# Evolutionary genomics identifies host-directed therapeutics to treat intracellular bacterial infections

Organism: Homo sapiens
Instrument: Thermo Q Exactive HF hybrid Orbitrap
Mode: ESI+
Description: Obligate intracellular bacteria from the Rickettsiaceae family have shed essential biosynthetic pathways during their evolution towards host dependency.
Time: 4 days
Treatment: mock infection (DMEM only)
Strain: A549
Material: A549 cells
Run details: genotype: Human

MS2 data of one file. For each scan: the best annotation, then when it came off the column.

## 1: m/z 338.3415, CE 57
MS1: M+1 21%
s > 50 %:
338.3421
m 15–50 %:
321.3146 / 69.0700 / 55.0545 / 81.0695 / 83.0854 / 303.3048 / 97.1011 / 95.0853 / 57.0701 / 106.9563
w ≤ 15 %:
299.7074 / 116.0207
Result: Peaks explained: 321.3146 C22H41O+, 69.0700 C5H9+, 55.0545 C4H7+. Composition C22H44NO+; not identified further. Confidence 1.00. RT = 216 s

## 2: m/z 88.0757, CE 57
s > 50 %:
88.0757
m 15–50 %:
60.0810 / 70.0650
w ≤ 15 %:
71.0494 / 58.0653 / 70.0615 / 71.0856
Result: Main product ions: 71.0494 C4H7O+, 70.0650 C4H8N+, 60.0810 C3H10N+, 58.0653 C3H8N+. C4H10NO+; most likely C4H9NO as [M+H]+. No structure assigned. Confidence 0.95. RT = 237 s.
Structure candidates for C4H9NO [M+H]+, most likely first: 0.24 Morpholine, C1COCCN1; 0.09 1-(oxiran-2-yl)ethanamine, CC(N)C1CO1; 0.08 3-aminobut-2-en-1-ol, CC(N)=CCO; 0.59 none of these

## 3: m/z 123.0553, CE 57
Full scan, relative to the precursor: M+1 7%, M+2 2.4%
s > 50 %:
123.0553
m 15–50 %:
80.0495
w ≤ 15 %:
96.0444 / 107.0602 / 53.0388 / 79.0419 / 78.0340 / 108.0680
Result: Main product ions: 96.0444 C5H6NO+, 80.0495 C5H6N+. Putatively Nicotinamide (C6H6N2O, [M+H]+): N=C(O)c1cccnc1. RT = 228 s

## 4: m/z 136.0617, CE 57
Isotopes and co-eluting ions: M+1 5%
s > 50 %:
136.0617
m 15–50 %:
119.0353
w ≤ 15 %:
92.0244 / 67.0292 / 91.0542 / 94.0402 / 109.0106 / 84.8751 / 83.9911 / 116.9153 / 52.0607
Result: Peaks explained: 119.0353 C5H3N4+, 92.0244 C4H2N3+. Composition C5H6N5+; not identified further. Confidence 1.00. RT = 181 s

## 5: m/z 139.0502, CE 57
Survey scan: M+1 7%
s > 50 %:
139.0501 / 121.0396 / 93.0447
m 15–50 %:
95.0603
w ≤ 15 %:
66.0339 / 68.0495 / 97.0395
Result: The precursor loses H2O (water) to 121.0396, CO2 (carbon dioxide) to 95.0603, CH2O2 (formic acid (or H2O + CO)) to 93.0447. Putatively Urocanic acid (C6H6N2O2, [M+H]+): O=C(O)C=Cc1c[nH]cn1 Isomers are not excluded. RT = 210 s
